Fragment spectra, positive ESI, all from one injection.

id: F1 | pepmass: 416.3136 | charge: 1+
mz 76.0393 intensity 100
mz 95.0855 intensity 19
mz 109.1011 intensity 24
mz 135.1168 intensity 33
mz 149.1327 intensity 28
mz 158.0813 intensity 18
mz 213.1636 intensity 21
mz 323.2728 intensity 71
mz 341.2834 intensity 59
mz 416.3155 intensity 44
The ion is C26H42NO3+. Likely class: Steroids and steroid derivatives. Elutes at 5.4 min.
Peak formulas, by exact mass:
76.0393 C2H6NO2+
95.0855 C7H11+
109.1011 C8H13+
135.1168 C10H15+
149.1327 C11H17+
158.0813 C7H12NO3+
213.1636 C16H21+
323.2728 C24H35+ (loss of C2H7NO3)
341.2834 C24H37O+ (loss of C2H5NO2)
416.3155 C26H42NO3+ precursor

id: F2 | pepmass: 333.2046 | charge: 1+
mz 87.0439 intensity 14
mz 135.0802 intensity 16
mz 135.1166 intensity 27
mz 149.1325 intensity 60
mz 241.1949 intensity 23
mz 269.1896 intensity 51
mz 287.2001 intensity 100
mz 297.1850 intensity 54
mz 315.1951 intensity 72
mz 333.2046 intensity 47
Ion C20H29O4+, likely [M+H]+ of C20H28O4; structure open. Elutes at 5.7 min.
Peak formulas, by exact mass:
87.0439 C4H7O2+
135.0802 C9H11O+ (loss of C11H18O3)
135.1166 C10H15+ (loss of C10H14O4)
149.1325 C11H17+ (loss of C9H12O4)
241.1949 C18H25+ (loss of C2H4O4)
269.1896 C19H25O+ (loss of CH2O2 + H2O)
287.2001 C19H27O2+ (loss of CH2O2)
297.1850 C20H25O2+ (loss of 2 H2O)
315.1951 C20H27O3+ (loss of H2O)
333.2046 C20H29O4+ precursor
Chance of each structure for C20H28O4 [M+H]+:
pinusolidic acid, C=C1CCC2C(C)(C(=O)O)CCCC2(C)C1CCC1=CCOC1=O: 0.21
CC1CCC2C3(C)CCCC2(OC3=O)C1(C)CCC1=CC(=O)OC1: 0.07
none of these: 0.72

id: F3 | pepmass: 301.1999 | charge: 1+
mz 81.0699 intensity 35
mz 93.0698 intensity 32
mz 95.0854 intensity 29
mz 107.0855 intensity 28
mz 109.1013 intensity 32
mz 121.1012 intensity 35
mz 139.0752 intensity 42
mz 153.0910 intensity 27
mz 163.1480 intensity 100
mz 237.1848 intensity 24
Ion C16H29O5+, likely [M+H]+ of C16H28O5; structure open. Elutes at 5.2 min.
Peak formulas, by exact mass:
81.0699 C6H9+
93.0698 C7H9+
95.0854 C7H11+
107.0855 C8H11+ (loss of C8H18O5)
109.1013 C8H13+ (loss of C8H16O5)
121.1012 C9H13+ (loss of C7H16O5)
139.0752 C8H11O2+ (loss of C8H18O3)
153.0910 C9H13O2+ (loss of C7H16O3)
163.1480 C12H19+ (loss of C4H10O5)
237.1848 C15H25O2+ (loss of CH2O2 + H2O)

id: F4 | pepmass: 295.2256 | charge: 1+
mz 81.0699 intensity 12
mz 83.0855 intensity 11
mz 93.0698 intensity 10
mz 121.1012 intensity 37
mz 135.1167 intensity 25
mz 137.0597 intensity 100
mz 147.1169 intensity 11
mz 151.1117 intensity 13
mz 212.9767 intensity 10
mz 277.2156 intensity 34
The ion is C18H31O3+. Elutes at 5.6 min.
Peak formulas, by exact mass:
81.0699 C6H9+
83.0855 C6H11+
93.0698 C7H9+
121.1012 C9H13+ (loss of C9H18O3)
135.1167 C10H15+ (loss of C8H16O3)
137.0597 C8H9O2+ (loss of C10H22O)
147.1169 C11H15+ (loss of C7H16O3)
151.1117 C10H15O+ (loss of C8H16O2)
277.2156 C18H29O2+ (loss of H2O)

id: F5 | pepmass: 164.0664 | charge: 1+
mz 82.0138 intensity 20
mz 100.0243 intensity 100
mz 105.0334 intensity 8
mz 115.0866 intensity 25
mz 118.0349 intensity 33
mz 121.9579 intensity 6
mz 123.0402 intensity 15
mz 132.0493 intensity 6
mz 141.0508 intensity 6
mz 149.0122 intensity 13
No annotation. Elutes at 5.6 min.

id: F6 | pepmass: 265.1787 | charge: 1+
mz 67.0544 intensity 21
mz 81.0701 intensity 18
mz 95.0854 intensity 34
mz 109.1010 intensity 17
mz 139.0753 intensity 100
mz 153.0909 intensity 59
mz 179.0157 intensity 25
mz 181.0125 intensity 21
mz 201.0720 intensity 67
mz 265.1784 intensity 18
The ion is C16H25O3+. Elutes at 5.2 min.
Peak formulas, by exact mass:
67.0544 C5H7+ (loss of C11H18O3)
81.0701 C6H9+ (loss of C10H16O3)
95.0854 C7H11+ (loss of C9H14O3)
109.1010 C8H13+ (loss of C8H12O3)
139.0753 C8H11O2+ (loss of C8H14O)
153.0909 C9H13O2+ (loss of C7H12O)
265.1784 C16H25O3+ precursor

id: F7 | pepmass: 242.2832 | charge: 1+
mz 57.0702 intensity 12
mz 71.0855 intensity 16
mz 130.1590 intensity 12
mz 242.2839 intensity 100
The ion is C16H36N+. Elutes at 5.6 min.
Peak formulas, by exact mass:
57.0702 C4H9+ (loss of C12H27N)
71.0855 C5H11+ (loss of C11H25N)
130.1590 C8H20N+ (loss of C8H16)
242.2839 C16H36N+ precursor

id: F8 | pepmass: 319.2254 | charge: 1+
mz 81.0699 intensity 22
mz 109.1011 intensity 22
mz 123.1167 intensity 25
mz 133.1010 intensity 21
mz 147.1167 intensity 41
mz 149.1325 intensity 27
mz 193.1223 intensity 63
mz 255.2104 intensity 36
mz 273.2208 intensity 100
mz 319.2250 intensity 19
Ion C20H31O3+, likely [M+H]+ of C20H30O3; structure open. Elutes at 5.6 min.
Peak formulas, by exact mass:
81.0699 C6H9+
109.1011 C8H13+
123.1167 C9H15+ (loss of C11H16O3)
133.1010 C10H13+ (loss of C10H18O3)
147.1167 C11H15+ (loss of C9H16O3)
149.1325 C11H17+ (loss of C9H14O3)
193.1223 C12H17O2+ (loss of C8H14O)
255.2104 C19H27+ (loss of CH2O2 + H2O)
273.2208 C19H29O+ (loss of CH2O2)
319.2250 C20H31O3+ precursor
Chance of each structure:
Isosteviol, CC12CCC3C(CCC4C(C)(C(=O)O)CCCC34C)(CC1=O)C2 as [M+H]+: 0.23
Steviol, C=C1CC23CCC4C(C)(C(=O)O)CCCC4(C)C2CCC1(O)C3 as [M+H]+: 0.15
C=C1CCC2C(C)(C(=O)O)CCCC2(C)C1CCC(=CCO)CO as [M+H-H2O]+: 0.04
none of these: 0.58

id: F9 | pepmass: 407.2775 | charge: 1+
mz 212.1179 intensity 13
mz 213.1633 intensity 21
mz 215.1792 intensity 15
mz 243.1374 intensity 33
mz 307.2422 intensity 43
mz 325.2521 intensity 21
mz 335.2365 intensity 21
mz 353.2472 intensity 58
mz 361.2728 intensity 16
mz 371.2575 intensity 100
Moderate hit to 3-alpha-7-beta-12-keto, CC(CCC(=O)O)C1CCC2C3C(O)CC4CC(O)CCC4(C)C3CC(=O)C12C; C24H38O5 as [M+H]+. The formula is firmer than the structure. Elutes at 5.3 min.
Peak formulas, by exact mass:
213.1633 C16H21+ (loss of C8H18O5)
307.2422 C23H31+ (loss of CH8O5)
325.2521 C23H33O+ (loss of CH6O4)
335.2365 C24H31O+ (loss of H8O4)
353.2472 C24H33O2+ (loss of 3 H2O)
371.2575 C24H35O3+ (loss of 2 H2O)

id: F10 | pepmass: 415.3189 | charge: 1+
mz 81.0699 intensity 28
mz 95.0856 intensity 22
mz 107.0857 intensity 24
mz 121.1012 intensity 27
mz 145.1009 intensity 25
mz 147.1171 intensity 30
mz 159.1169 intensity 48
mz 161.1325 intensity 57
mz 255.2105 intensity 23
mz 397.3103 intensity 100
The ion is C27H43O3+. Elutes at 5.8 min.
Peak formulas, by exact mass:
81.0699 C6H9+
95.0856 C7H11+
107.0857 C8H11+
121.1012 C9H13+
145.1009 C11H13+
147.1171 C11H15+
159.1169 C12H15+
161.1325 C12H17+
255.2105 C19H27+ (loss of C8H16O3)
397.3103 C27H41O2+ (loss of H2O)

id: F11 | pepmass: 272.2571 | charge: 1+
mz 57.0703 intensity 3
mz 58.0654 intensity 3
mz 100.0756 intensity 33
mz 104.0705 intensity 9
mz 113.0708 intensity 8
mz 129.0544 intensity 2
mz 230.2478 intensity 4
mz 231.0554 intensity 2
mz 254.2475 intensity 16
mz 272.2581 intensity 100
Ion C16H34NO2+, likely [M+H]+ of C16H33NO2; structure open. Elutes at 5.6 min.
Peak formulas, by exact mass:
57.0703 C4H9+
58.0654 C3H8N+
100.0756 C5H10NO+ (loss of C11H24O)
104.0705 C4H10NO2+ (loss of C12H24)
230.2478 C14H32NO+ (loss of C2H2O)
254.2475 C16H32NO+ (loss of H2O)
272.2581 C16H34NO2+ precursor

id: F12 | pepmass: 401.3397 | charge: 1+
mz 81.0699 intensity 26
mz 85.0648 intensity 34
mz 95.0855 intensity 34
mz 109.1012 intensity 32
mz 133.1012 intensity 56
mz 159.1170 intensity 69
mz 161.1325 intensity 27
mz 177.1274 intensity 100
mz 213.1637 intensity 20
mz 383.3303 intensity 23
The ion is C27H45O2+. Elutes at 5.8 min.
Peak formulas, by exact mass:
81.0699 C6H9+
85.0648 C5H9O+
95.0855 C7H11+
109.1012 C8H13+
133.1012 C10H13+
159.1170 C12H15+
161.1325 C12H17+
177.1274 C12H17O+
213.1637 C16H21+ (loss of C11H24O2)
383.3303 C27H43O+ (loss of H2O)
Chance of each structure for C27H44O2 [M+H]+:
27alpha-Hydroxy-8-dehydrocholesterol, CC(CO)CCCC(C)C1CCC2C3=C(CCC21C)C1(C)CCC(O)CC1=CC3: 0.21
cholesta-5,7-dien-3beta,25-diol, CC(CCCC(C)(C)O)C1CCC2C3=CC=C4CC(O)CCC4(C)C3CCC21C: 0.04
CC(C)CCC(=O)C(C)C1CCC2C3CC=C4CCCC(O)C4(C)C3CCC12C: 0.04
CC(C)CC=CC(CO)C1CCC2C3CC=C4CC(O)CCC4(C)C3CCC12C: 0.03
none of these: 0.68

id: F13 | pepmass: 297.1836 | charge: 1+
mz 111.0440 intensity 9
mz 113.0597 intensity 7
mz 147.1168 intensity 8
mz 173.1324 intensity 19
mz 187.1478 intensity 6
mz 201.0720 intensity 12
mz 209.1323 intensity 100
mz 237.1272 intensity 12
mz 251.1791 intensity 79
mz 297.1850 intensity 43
The ion is C20H25O2+. Elutes at 5.1 min.
Peak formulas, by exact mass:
111.0440 C6H7O2+ (loss of C14H18)
113.0597 C6H9O2+ (loss of C14H16)
147.1168 C11H15+ (loss of C9H10O2)
173.1324 C13H17+ (loss of C7H8O2)
187.1478 C14H19+ (loss of C6H6O2)
209.1323 C16H17+ (loss of C4H8O2)
237.1272 C17H17O+ (loss of C3H8O)
251.1791 C19H23+ (loss of CH2O2)
297.1850 C20H25O2+ precursor

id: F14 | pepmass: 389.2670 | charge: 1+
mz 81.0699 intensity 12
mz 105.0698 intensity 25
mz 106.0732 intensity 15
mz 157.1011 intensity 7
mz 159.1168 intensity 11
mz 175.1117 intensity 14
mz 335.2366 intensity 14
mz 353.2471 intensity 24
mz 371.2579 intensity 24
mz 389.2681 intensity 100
The ion is C24H37O4+. Elutes at 5.7 min.
Peak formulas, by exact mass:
81.0699 C6H9+
105.0698 C8H9+
157.1011 C12H13+
159.1168 C12H15+
175.1117 C12H15O+
335.2366 C24H31O+ (loss of 3 H2O)
353.2471 C24H33O2+ (loss of 2 H2O)
371.2579 C24H35O3+ (loss of H2O)
389.2681 C24H37O4+ precursor
Chance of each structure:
3beta-Hydroxy-7-oxochol-5-en-24-oic Acid, CC(CCC(=O)O)C1CCC2C3C(=O)C=C4CC(O)CCC4(C)C3CCC12C as [M+H]+: 0.43
CC(CCC(=O)O)C1CCC2C3C(=O)C(O)C4CC(O)CCC4(C)C3CCC12C as [M+H-H2O]+: 0.09
3,6-Diketocholanic acid, CC(CCC(=O)O)C1CCC2C3CC(=O)C4CC(=O)CCC4(C)C3CCC12C as [M+H]+: 0.07
3beta-Hydroxy-11-oxo-5beta-chol-8-en-24-oic Acid, CC(CCC(=O)O)C1CCC2C3=C(C(=O)CC21C)C1(C)CCC(O)CC1CC3 as [M+H]+: 0.06
none of these: 0.35

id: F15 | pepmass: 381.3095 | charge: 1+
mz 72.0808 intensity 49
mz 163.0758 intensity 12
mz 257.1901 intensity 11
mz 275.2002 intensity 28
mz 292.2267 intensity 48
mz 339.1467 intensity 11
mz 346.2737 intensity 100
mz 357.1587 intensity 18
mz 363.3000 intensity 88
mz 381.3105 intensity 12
Best ion formula, uncertain: C22H41N2O3+. Elutes at 5.2 min.
Peak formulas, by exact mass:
72.0808 C4H10N+
163.0758 C10H11O2+
292.2267 C18H30NO2+ (loss of C4H11NO)
346.2737 C22H36NO2+ (loss of H2O + NH3)
363.3000 C22H39N2O2+ (loss of H2O)
381.3105 C22H41N2O3+ precursor

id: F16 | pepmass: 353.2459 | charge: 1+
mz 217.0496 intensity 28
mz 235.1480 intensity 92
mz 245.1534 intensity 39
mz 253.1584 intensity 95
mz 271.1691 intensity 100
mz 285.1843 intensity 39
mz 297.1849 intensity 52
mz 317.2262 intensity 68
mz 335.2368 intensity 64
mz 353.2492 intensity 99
The ion is C24H33O2+. Elutes at 5.2 min.
Peak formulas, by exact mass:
235.1480 C18H19+ (loss of C6H14O2)
245.1534 C16H21O2+ (loss of C8H12)
253.1584 C18H21O+ (loss of C6H12O)
271.1691 C18H23O2+ (loss of C6H10)
285.1843 C19H25O2+ (loss of C5H8)
297.1849 C20H25O2+ (loss of C4H8)
317.2262 C24H29+ (loss of 2 H2O)
335.2368 C24H31O+ (loss of H2O)
353.2492 C24H33O2+ precursor

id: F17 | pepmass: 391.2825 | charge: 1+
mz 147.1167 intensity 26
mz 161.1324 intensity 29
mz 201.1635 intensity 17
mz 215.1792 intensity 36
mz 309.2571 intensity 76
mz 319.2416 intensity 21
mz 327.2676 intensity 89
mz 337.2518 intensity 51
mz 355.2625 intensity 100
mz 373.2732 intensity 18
C24H38O4, seen as [M+H]+. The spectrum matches 12-Ketolithocholic acid, CC(CCC(=O)O)C1CCC2C3CCC4CC(O)CCC4(C)C3CC(=O)C12C (MSI level 2). Elutes at 5.8 min.
Peak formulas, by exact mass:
147.1167 C11H15+
161.1324 C12H17+
201.1635 C15H21+ (loss of C9H18O4)
215.1792 C16H23+ (loss of C8H16O4)
309.2571 C23H33+ (loss of CH6O4)
319.2416 C24H31+ (loss of H8O4)
327.2676 C23H35O+ (loss of CH2O2 + H2O)
337.2518 C24H33O+ (loss of 3 H2O)
355.2625 C24H35O2+ (loss of 2 H2O)
373.2732 C24H37O3+ (loss of H2O)

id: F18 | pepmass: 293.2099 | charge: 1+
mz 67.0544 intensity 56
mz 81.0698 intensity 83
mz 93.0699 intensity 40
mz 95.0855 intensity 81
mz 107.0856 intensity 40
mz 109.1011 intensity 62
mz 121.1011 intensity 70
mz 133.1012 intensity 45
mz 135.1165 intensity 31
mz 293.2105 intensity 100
The ion is C18H29O3+. Likely class: Fatty Acyls. Elutes at 5.8 min.
Peak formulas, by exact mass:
67.0544 C5H7+
81.0698 C6H9+
93.0699 C7H9+
95.0855 C7H11+ (loss of C11H18O3)
107.0856 C8H11+ (loss of C10H18O3)
109.1011 C8H13+ (loss of C10H16O3)
121.1011 C9H13+ (loss of C9H16O3)
133.1012 C10H13+ (loss of C8H16O3)
135.1165 C10H15+ (loss of C8H14O3)
293.2105 C18H29O3+ precursor

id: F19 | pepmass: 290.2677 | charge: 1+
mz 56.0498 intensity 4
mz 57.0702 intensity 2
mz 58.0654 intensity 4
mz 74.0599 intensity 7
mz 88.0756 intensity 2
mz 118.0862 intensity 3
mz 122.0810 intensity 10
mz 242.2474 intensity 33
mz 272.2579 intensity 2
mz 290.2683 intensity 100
Ion C16H36NO3+, likely [M+H]+ of C16H35NO3; structure open. Likely class: Organonitrogen compounds. Elutes at 5.4 min.
Peak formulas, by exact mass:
56.0498 C3H6N+
57.0702 C4H9+
58.0654 C3H8N+
74.0599 C3H8NO+
88.0756 C4H10NO+
118.0862 C5H12NO2+ (loss of C11H24O)
122.0810 C4H12NO3+ (loss of C12H24)
242.2474 C15H32NO+ (loss of CH4O2)
272.2579 C16H34NO2+ (loss of H2O)
290.2683 C16H36NO3+ precursor
Chance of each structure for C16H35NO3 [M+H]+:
N,N-bis(2-hydroxyethyl)dodecan-1-amine oxide, CCCCCCCCCCCC[N+]([O-])(CCO)CCO: 0.49
none of these: 0.51

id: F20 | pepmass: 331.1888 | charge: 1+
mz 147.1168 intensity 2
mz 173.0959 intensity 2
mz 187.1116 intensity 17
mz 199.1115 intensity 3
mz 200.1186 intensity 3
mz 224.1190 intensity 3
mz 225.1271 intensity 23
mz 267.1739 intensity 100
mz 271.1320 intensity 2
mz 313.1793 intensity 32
The ion is C20H27O4+. Elutes at 5.2 min.
Peak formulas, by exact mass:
187.1116 C13H15O+ (loss of C7H12O3)
225.1271 C16H17O+ (loss of C4H10O3)
267.1739 C19H23O+ (loss of CH2O2 + H2O)
313.1793 C20H25O3+ (loss of H2O)

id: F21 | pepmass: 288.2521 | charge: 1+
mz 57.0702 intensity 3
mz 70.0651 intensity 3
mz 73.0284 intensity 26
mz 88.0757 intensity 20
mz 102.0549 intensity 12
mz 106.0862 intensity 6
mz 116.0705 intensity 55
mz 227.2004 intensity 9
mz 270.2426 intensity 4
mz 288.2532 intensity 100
Ion C16H34NO3+, likely [M+H]+ of C16H33NO3; structure open. Elutes at 5.5 min.
Peak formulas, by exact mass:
57.0702 C4H9+
70.0651 C4H8N+
73.0284 C3H5O2+
88.0757 C4H10NO+
102.0549 C4H8NO2+ (loss of C12H26O)
106.0862 C4H12NO2+ (loss of C12H22O)
116.0705 C5H10NO2+ (loss of C11H24O)
227.2004 C14H27O2+ (loss of C2H7NO)
270.2426 C16H32NO2+ (loss of H2O)
288.2532 C16H34NO3+ precursor

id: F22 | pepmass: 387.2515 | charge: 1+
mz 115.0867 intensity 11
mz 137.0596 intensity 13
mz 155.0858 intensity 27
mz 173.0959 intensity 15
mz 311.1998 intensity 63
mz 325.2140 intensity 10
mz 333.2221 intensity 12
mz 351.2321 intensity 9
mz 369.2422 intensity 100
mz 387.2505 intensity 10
The ion is C24H35O4+. Likely class: Steroids and steroid derivatives. Elutes at 5.8 min.
Peak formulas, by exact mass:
137.0596 C8H9O2+
155.0858 C12H11+
173.0959 C12H13O+
311.1998 C21H27O2+ (loss of C3H8O2)
333.2221 C24H29O+ (loss of 3 H2O)
351.2321 C24H31O2+ (loss of 2 H2O)
369.2422 C24H33O3+ (loss of H2O)
387.2505 C24H35O4+ precursor

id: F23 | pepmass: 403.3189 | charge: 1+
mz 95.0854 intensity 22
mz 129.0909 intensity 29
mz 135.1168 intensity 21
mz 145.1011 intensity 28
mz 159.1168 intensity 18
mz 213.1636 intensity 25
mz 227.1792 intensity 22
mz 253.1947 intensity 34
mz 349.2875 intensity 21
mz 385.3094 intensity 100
The ion is C26H43O3+. Elutes at 5.5 min.
Peak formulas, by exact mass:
95.0854 C7H11+
129.0909 C7H13O2+
135.1168 C10H15+
145.1011 C11H13+
159.1168 C12H15+
213.1636 C16H21+ (loss of C10H22O3)
227.1792 C17H23+ (loss of C9H20O3)
385.3094 C26H41O2+ (loss of H2O)

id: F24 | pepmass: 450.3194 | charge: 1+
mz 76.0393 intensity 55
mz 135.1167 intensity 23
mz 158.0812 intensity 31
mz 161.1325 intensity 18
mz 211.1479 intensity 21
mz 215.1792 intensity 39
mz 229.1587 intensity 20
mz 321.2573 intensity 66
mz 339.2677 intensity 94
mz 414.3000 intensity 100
Glycoursodeoxycholic acid, CC(CCC(=O)NCC(=O)O)C1CCC2C3C(O)CC4CC(O)CCC4(C)C3CCC12C or a close isomer (C26H43NO5, [M+H]+). Elutes at 5.8 min.
Peak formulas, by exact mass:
76.0393 C2H6NO2+
135.1167 C10H15+
158.0812 C7H12NO3+
161.1325 C12H17+
211.1479 C16H19+
215.1792 C16H23+
229.1587 C16H21O+
321.2573 C24H33+ (loss of C2H11NO5)
339.2677 C24H35O+ (loss of C2H9NO4)
414.3000 C26H40NO3+ (loss of 2 H2O)
Chance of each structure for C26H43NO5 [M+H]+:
Glycoursodeoxycholic acid, CC(CCC(=O)NCC(=O)O)C1CCC2C3C(O)CC4CC(O)CCC4(C)C3CCC12C: 0.30
glycodeoxycholic acid, CC(CCC(=O)NCC(=O)O)C1CCC2C3CCC4CC(O)CCC4(C)C3CC(O)C12C: 0.10
Glycohyodeoxycholic acid, CC(CCC(=O)NCC(=O)O)C1CCC2C3CC(O)C4CC(O)CCC4(C)C3CCC12C: 0.05
none of these: 0.55

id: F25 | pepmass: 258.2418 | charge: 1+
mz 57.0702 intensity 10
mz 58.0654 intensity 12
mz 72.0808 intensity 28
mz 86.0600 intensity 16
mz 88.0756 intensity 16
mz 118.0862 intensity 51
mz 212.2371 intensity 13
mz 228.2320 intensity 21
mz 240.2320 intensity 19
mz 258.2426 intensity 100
The ion is C15H32NO2+. Elutes at 5.6 min.
Peak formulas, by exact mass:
57.0702 C4H9+
58.0654 C3H8N+
72.0808 C4H10N+ (loss of C11H22O2)
86.0600 C4H8NO+ (loss of C11H24O)
88.0756 C4H10NO+ (loss of C11H22O)
118.0862 C5H12NO2+ (loss of C10H20)
212.2371 C14H30N+ (loss of CH2O2)
228.2320 C14H30NO+ (loss of CH2O)
240.2320 C15H30NO+ (loss of H2O)
258.2426 C15H32NO2+ precursor

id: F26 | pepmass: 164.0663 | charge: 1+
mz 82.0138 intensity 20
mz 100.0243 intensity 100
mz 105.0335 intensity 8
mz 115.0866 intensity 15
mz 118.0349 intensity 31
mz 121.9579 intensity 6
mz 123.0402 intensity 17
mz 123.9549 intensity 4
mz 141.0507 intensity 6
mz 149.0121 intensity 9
Not annotated. Elutes at 5.4 min.

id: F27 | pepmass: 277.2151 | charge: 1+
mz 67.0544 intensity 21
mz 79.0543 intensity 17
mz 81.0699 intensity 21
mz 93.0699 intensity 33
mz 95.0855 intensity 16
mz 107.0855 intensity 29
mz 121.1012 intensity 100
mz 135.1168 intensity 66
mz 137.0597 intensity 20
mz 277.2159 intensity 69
The ion is C18H29O2+. Likely class: Fatty Acyls. Elutes at 5.6 min.
Peak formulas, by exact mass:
67.0544 C5H7+
79.0543 C6H7+ (loss of C12H22O2)
81.0699 C6H9+ (loss of C12H20O2)
93.0699 C7H9+ (loss of C11H20O2)
95.0855 C7H11+ (loss of C11H18O2)
107.0855 C8H11+ (loss of C10H18O2)
121.1012 C9H13+ (loss of C9H16O2)
135.1168 C10H15+ (loss of C8H14O2)
137.0597 C8H9O2+ (loss of C10H20)
277.2159 C18H29O2+ precursor

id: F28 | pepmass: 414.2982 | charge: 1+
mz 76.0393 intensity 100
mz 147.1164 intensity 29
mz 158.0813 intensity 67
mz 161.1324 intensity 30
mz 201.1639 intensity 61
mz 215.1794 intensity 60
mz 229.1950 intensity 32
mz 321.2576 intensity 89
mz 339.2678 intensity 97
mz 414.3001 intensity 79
The ion is C26H40NO3+. Elutes at 5.3 min.
Peak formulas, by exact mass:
76.0393 C2H6NO2+
147.1164 C11H15+
158.0813 C7H12NO3+
161.1324 C12H17+
201.1639 C15H21+
215.1794 C16H23+ (loss of C10H17NO3)
229.1950 C17H25+ (loss of C9H15NO3)
321.2576 C24H33+ (loss of C2H7NO3)
339.2678 C24H35O+ (loss of C2H5NO2)
414.3001 C26H40NO3+ precursor

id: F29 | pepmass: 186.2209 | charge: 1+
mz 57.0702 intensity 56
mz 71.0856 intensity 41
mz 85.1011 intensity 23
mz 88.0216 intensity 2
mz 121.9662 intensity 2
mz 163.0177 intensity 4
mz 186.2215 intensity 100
The ion is C12H28N+. Elutes at 5.4 min.
Peak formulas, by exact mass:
57.0702 C4H9+ (loss of C8H19N)
71.0856 C5H11+ (loss of C7H17N)
85.1011 C6H13+ (loss of C6H15N)
186.2215 C12H28N+ precursor

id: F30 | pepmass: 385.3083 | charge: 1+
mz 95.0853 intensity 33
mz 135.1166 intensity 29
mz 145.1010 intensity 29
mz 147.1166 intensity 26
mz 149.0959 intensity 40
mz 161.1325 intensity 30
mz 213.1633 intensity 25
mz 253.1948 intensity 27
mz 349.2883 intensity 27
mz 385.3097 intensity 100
The ion is C26H41O2+. Likely class: Steroids and steroid derivatives. Elutes at 5.5 min.
Peak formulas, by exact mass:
95.0853 C7H11+
135.1166 C10H15+
145.1010 C11H13+
147.1166 C11H15+
149.0959 C10H13O+
161.1325 C12H17+
213.1633 C16H21+ (loss of C10H20O2)
253.1948 C19H25+ (loss of C7H16O2)
349.2883 C26H37+ (loss of 2 H2O)
385.3097 C26H41O2+ precursor

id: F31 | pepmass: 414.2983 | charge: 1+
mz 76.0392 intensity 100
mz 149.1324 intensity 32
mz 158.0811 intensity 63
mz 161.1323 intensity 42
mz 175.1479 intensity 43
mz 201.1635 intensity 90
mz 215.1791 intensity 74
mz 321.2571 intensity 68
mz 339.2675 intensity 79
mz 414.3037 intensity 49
The ion is C26H40NO3+. Elutes at 5.7 min.
Peak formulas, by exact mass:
76.0392 C2H6NO2+
149.1324 C11H17+
158.0811 C7H12NO3+
161.1323 C12H17+
175.1479 C13H19+
201.1635 C15H21+
215.1791 C16H23+ (loss of C10H17NO3)
321.2571 C24H33+ (loss of C2H7NO3)
339.2675 C24H35O+ (loss of C2H5NO2)
414.3037 C26H40NO3+ precursor

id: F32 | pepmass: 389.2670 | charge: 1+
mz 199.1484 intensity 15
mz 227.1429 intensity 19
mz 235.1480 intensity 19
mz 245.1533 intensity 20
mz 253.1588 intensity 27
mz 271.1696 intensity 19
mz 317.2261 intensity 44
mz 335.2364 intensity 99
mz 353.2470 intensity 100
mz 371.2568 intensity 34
The ion is C24H37O4+. Likely class: Steroids and steroid derivatives. Elutes at 5.2 min.
Peak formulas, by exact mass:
199.1484 C15H19+ (loss of C9H18O4)
227.1429 C16H19O+ (loss of C8H18O3)
245.1533 C16H21O2+ (loss of C8H16O2)
271.1696 C18H23O2+ (loss of C6H14O2)
317.2261 C24H29+ (loss of H8O4)
335.2364 C24H31O+ (loss of 3 H2O)
353.2470 C24H33O2+ (loss of 2 H2O)
371.2568 C24H35O3+ (loss of H2O)

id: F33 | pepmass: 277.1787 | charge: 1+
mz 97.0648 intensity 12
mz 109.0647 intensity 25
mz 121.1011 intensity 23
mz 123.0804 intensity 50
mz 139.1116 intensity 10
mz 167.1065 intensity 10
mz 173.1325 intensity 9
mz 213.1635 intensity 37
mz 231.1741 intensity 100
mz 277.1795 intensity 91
Ion C17H25O3+, likely [M+H]+ of C17H24O3; structure open. Elutes at 5.3 min.
Peak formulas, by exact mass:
97.0648 C6H9O+ (loss of C11H16O2)
109.0647 C7H9O+ (loss of C10H16O2)
121.1011 C9H13+ (loss of C8H12O3)
123.0804 C8H11O+ (loss of C9H14O2)
139.1116 C9H15O+ (loss of C8H10O2)
167.1065 C10H15O2+ (loss of C7H10O)
173.1325 C13H17+ (loss of C4H8O3)
213.1635 C16H21+ (loss of CH2O2 + H2O)
231.1741 C16H23O+ (loss of CH2O2)
277.1795 C17H25O3+ precursor
Chance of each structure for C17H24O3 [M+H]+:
13-Keto-8(14)-Podocarpen-18-oic acid, CC1(C(=O)O)CCCC2(C)C3CCC(=O)C=C3CCC12: 0.41
CC1(C(=O)O)CCC2C(CCC3=CC(=O)CCC32C)C1: 0.04
CC(C)=C1CC(C)(C(=O)O)C23CCCC12CC(=O)CC3: 0.03
none of these: 0.52

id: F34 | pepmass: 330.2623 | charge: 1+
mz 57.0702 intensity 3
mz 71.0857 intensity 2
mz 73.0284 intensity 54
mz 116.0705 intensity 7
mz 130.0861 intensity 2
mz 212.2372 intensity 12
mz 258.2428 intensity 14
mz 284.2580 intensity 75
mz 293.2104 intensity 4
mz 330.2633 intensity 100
The ion is C18H36NO4+. Likely class: Carboxylic acids and derivatives. Elutes at 5.8 min.
Peak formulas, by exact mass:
57.0702 C4H9+
73.0284 C3H5O2+
116.0705 C5H10NO2+
212.2372 C14H30N+ (loss of C4H6O4)
258.2428 C15H32NO2+ (loss of C3H4O2)
284.2580 C17H34NO2+ (loss of CH2O2)
330.2633 C18H36NO4+ precursor

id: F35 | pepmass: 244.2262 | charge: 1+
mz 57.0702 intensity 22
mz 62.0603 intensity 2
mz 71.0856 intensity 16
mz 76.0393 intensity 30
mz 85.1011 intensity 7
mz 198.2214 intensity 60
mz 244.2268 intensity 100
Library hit: CCCCCCCCCCCCNCC(=O)O; C14H29NO2; [M+H]+. Chain, branch and double-bond positions are not determined. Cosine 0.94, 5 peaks. Elutes at 5.5 min.
Peak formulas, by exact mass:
57.0702 C4H9+ (loss of C10H21NO2)
71.0856 C5H11+ (loss of C9H19NO2)
76.0393 C2H6NO2+ (loss of C12H24)
85.1011 C6H13+ (loss of C8H17NO2)
198.2214 C13H28N+ (loss of CH2O2)
244.2268 C14H30NO2+ precursor

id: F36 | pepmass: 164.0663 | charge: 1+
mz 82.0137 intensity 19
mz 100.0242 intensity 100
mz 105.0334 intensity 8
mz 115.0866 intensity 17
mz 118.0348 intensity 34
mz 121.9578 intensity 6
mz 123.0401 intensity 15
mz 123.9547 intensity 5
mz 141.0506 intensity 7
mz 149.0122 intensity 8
No annotation. Elutes at 5.2 min.

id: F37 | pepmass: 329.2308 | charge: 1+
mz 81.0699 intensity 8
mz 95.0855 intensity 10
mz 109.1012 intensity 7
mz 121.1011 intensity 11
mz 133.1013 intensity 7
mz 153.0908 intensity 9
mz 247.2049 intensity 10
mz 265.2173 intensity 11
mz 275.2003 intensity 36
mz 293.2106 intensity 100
The ion is C18H33O5+. Elutes at 5.8 min.
Peak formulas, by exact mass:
81.0699 C6H9+
95.0855 C7H11+
109.1012 C8H13+
121.1011 C9H13+
133.1013 C10H13+ (loss of C8H20O5)
153.0908 C9H13O2+ (loss of C9H20O3)
247.2049 C17H27O+ (loss of CH6O4)
275.2003 C18H27O2+ (loss of 3 H2O)
293.2106 C18H29O3+ (loss of 2 H2O)

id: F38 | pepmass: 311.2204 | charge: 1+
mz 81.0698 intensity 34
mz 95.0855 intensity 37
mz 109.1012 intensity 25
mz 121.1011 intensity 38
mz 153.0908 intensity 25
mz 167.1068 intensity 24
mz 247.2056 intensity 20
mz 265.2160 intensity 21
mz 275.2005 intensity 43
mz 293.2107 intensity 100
The ion is C18H31O4+. Elutes at 5.8 min.
Peak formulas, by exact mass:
81.0698 C6H9+
95.0855 C7H11+
109.1012 C8H13+
121.1011 C9H13+ (loss of C9H18O4)
153.0908 C9H13O2+ (loss of C9H18O2)
167.1068 C10H15O2+ (loss of C8H16O2)
247.2056 C17H27O+ (loss of CH2O2 + H2O)
265.2160 C17H29O2+ (loss of CH2O2)
275.2005 C18H27O2+ (loss of 2 H2O)
293.2107 C18H29O3+ (loss of H2O)

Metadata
Organism: Mandrillus sphinx
Acquired on: Q Exactive
Preparation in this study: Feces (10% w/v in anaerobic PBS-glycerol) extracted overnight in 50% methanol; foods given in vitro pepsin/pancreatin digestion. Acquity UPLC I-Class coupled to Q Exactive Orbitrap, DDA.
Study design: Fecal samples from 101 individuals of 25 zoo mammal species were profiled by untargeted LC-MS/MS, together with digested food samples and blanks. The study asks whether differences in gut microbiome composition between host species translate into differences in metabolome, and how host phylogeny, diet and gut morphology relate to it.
Material: feces
Method: LC-MS/MS, Q Exactive, DDA
Extract: 50% methanol
Dataset: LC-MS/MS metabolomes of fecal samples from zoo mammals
